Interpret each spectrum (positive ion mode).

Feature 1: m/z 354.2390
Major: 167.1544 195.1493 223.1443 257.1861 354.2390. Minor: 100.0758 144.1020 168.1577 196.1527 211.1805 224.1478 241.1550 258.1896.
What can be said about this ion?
Likely formula C18H31N3O4 ([M+H]+, ion C18H32N3O4+). Class: Carboxylic acids and derivatives. Retention time: 2.7 min.
Fragment ions: 354.2390 C18H32N3O4+ precursor | 257.1861 C13H25N2O3+ (loss of C5H7NO) | 223.1443 C12H19N2O2+ | 195.1493 C11H19N2O+ | 167.1544 C10H19N2+

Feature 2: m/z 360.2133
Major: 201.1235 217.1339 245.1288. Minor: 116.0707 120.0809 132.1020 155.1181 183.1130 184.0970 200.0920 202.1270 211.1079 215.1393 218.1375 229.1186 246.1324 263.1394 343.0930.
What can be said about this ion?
Likely formula C16H29N3O6 ([M+H]+, ion C16H30N3O6+). Retention time: 2.7 min.
Fragment ions: 263.1394 C14H19N2O3+ (loss of C2H11NO3) | 245.1288 C14H17N2O2+ | 229.1186 C10H17N2O4+ | 217.1339 C13H17N2O+ | 201.1235 C9H17N2O3+ | 183.1130 C9H15N2O2+ | 132.1020 C6H14NO2+ | 116.0707 C5H10NO2+

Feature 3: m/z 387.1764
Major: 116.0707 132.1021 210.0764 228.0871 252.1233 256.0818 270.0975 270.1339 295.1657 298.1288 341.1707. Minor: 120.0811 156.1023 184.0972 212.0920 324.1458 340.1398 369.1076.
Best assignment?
Best ion formula, uncertain: C17H27N2O8+. Retention time: 2.8 min.
Fragment ions: 341.1707 C16H25N2O6+ (loss of CH2O2) | 340.1398 C16H22NO7+ (loss of CH5NO) | 298.1288 C14H20NO6+ (loss of C3H7NO2) | 295.1657 C15H23N2O4+ (loss of C2H4O4) | 270.1339 C13H20NO5+ | 270.0975 C12H16NO6+ | 256.0818 C11H14NO6+ | 252.1233 C13H18NO4+ | 228.0871 C10H14NO5+ | 212.0920 C10H14NO4+ | 210.0764 C10H12NO4+ | 184.0972 C9H14NO3+ | 156.1023 C8H14NO2+ | 132.1021 C6H14NO2+ | 116.0707 C5H10NO2+

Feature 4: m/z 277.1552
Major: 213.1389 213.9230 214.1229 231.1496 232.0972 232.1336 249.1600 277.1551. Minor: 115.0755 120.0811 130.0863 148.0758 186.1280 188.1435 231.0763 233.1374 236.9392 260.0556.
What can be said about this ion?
Composition C15H21N2O3+; not identified further. Retention time: 2.8 min.
Fragment ions: 277.1551 C15H21N2O3+ precursor | 249.1600 C14H21N2O2+ (loss of CO) | 232.1336 C14H18NO2+ (loss of CH3NO) | 232.0972 C13H14NO3+ (loss of C2H7N) | 231.1496 C14H19N2O+ (loss of CH2O2) | 214.1229 C14H16NO+ (loss of CH5NO2) | 213.1389 C14H17N2+ (loss of CH2O2 + H2O) | 188.1435 C13H18N+ (loss of C2H3NO3) | 186.1280 C13H16N+ (loss of C2H5NO3) | 148.0758 C9H10NO+ | 115.0755 C6H11O2+

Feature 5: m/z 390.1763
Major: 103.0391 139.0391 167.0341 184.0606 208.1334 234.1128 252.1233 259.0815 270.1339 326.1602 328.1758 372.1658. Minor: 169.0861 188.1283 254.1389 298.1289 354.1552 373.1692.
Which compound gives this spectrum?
Composition C17H28NO9+; not identified further. Class: Carboxylic acids and derivatives. Retention time: 2.8 min.
Fragment ions: 372.1658 C17H26NO8+ (loss of H2O) | 354.1552 C17H24NO7+ (loss of 2 H2O) | 328.1758 C16H26NO6+ (loss of CH2O3) | 326.1602 C16H24NO6+ (loss of CH2O2 + H2O) | 298.1289 C14H20NO6+ (loss of C3H8O3) | 270.1339 C13H20NO5+ | 259.0815 C11H15O7+ | 254.1389 C13H20NO4+ | 252.1233 C13H18NO4+ | 208.1334 C12H18NO2+ | 188.1283 C9H18NO3+ | 184.0606 C8H10NO4+ | 169.0861 C9H13O3+ | 167.0341 C8H7O4+ | 139.0391 C7H7O3+ | 103.0391 C4H7O3+

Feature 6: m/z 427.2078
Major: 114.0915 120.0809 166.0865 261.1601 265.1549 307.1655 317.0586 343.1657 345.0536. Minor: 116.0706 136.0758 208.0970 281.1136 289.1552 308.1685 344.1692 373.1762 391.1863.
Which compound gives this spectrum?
Likely formula C20H30N2O8 ([M+H]+, ion C20H31N2O8+). Retention time: 2.8 min.
Fragment ions: 391.1863 C20H27N2O6+ (loss of 2 H2O) | 373.1762 C20H25N2O5+ (loss of 3 H2O) | 343.1657 C19H23N2O4+ (loss of CH8O4) | 307.1655 C16H23N2O4+ | 289.1552 C16H21N2O3+ | 281.1136 C13H17N2O5+ | 265.1549 C14H21N2O3+ | 261.1601 C15H21N2O2+ | 208.0970 C11H14NO3+ | 166.0865 C9H12NO2+ | 136.0758 C8H10NO+ | 116.0706 C5H10NO2+ | 114.0915 C6H12NO+

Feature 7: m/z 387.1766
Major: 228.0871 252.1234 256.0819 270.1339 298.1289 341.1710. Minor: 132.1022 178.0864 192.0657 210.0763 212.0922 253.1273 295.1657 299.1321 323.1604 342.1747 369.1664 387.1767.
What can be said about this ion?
Likely formula C17H26N2O8 ([M+H]+, ion C17H27N2O8+). Class: Carboxylic acids and derivatives. Retention time: 2.9 min.
Fragment ions: 387.1767 C17H27N2O8+ precursor | 369.1664 C17H25N2O7+ (loss of H2O) | 341.1710 C16H25N2O6+ (loss of CH2O2) | 323.1604 C16H23N2O5+ (loss of CH2O2 + H2O) | 298.1289 C14H20NO6+ (loss of C3H7NO2) | 295.1657 C15H23N2O4+ (loss of C2H4O4) | 270.1339 C13H20NO5+ | 256.0819 C11H14NO6+ | 252.1234 C13H18NO4+ | 228.0871 C10H14NO5+ | 212.0922 C10H14NO4+ | 210.0763 C10H12NO4+ | 192.0657 C10H10NO3+ | 178.0864 C10H12NO2+ | 132.1022 C6H14NO2+

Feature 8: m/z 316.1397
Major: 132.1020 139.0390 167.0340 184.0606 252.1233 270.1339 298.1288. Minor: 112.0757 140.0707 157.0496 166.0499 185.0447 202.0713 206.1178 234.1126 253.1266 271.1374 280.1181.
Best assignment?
Likely formula C14H21NO7 ([M+H]+, ion C14H22NO7+). Class: Carboxylic acids and derivatives. Retention time: 2.9 min.
Fragment ions: 298.1288 C14H20NO6+ (loss of H2O) | 280.1181 C14H18NO5+ (loss of 2 H2O) | 270.1339 C13H20NO5+ (loss of CH2O2) | 252.1233 C13H18NO4+ (loss of CH2O2 + H2O) | 234.1126 C13H16NO3+ (loss of CH6O4) | 206.1178 C12H16NO2+ | 202.0713 C8H12NO5+ | 185.0447 C8H9O5+ | 184.0606 C8H10NO4+ | 167.0340 C8H7O4+ | 166.0499 C8H8NO3+ | 140.0707 C7H10NO2+ | 139.0390 C7H7O3+ | 132.1020 C6H14NO2+ | 112.0757 C6H10NO+

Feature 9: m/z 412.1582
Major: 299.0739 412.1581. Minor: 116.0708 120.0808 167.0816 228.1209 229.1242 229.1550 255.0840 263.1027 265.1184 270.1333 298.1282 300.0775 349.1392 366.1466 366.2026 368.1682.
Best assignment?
Likely formula C17H27NO9 ([M+Na]+, ion C17H27NNaO9+). Class: Carboxylic acids and derivatives. This ion alone may not settle the call. Retention time: 2.9 min.
Fragment ions: 412.1581 C17H27NNaO9+ precursor | 368.1682 C16H27NNaO7+ (loss of CO2) | 299.0739 C11H16NaO8+ | 255.0840 C10H16NaO6+ | 228.1209 C9H19NNaO4+

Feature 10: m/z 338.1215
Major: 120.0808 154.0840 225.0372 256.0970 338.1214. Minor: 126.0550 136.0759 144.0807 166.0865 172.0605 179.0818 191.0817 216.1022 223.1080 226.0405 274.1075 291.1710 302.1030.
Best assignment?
Likely formula C14H21NO7 ([M+Na]+, ion C14H21NNaO7+). Class: Carboxylic acids and derivatives. This ion alone may not settle the call. Retention time: 2.9 min.
Fragment ions: 338.1214 C14H21NNaO7+ precursor | 225.0372 C8H10NaO6+ | 216.1022 C13H14NO2+ | 172.0605 C7H10NO4+ | 166.0865 C9H12NO2+ | 154.0840 C6H13NNaO2+ | 144.0807 C10H10N+ | 136.0759 C8H10NO+ | 126.0550 C6H8NO2+

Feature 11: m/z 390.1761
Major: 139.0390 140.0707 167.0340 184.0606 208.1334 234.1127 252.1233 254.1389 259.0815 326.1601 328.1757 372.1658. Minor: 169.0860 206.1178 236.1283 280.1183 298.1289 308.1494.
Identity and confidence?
Composition C17H28NO9+; not identified further. Class: Carboxylic acids and derivatives. Retention time: 2.9 min.
Fragment ions: 372.1658 C17H26NO8+ (loss of H2O) | 328.1757 C16H26NO6+ (loss of CH2O3) | 326.1601 C16H24NO6+ (loss of CH2O2 + H2O) | 308.1494 C16H22NO5+ (loss of CH6O4) | 298.1289 C14H20NO6+ (loss of C3H8O3) | 280.1183 C14H18NO5+ | 259.0815 C11H15O7+ | 254.1389 C13H20NO4+ | 252.1233 C13H18NO4+ | 236.1283 C13H18NO3+ | 208.1334 C12H18NO2+ | 206.1178 C12H16NO2+ | 184.0606 C8H10NO4+ | 169.0860 C9H13O3+ | 167.0340 C8H7O4+ | 140.0707 C7H10NO2+ | 139.0390 C7H7O3+

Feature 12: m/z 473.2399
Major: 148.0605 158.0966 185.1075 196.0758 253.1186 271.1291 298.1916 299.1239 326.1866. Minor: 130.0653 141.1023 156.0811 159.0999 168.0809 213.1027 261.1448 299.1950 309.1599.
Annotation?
Likely formula C24H32N4O6 ([M+H]+, ion C24H33N4O6+). Retention time: 2.9 min.
Fragment ions: 326.1866 C19H24N3O2+ | 309.1599 C19H21N2O2+ | 299.1239 C13H19N2O6+ | 298.1916 C18H24N3O+ | 271.1291 C12H19N2O5+ | 261.1448 C11H21N2O5+ | 253.1186 C12H17N2O4+ | 213.1027 C13H13N2O+ | 196.0758 C13H10NO+ | 185.1075 C12H13N2+ | 168.0809 C12H10N+ | 158.0966 C11H12N+ | 156.0811 C11H10N+ | 148.0605 C5H10NO4+ | 141.1023 C7H13N2O+ | 130.0653 C9H8N+

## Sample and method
Organism or sample type: Streptomyces sp. BK447
Mass spectrometer: Q Exactive
Run details: strain: Streptomyces sp. BK447; extract: methanol-water (1:1); method: C18 reverse phase, positive mode, Q Exactive; material: culture supernatant; medium: R2A
Study: Populus trees 153 microbial isolates
Repository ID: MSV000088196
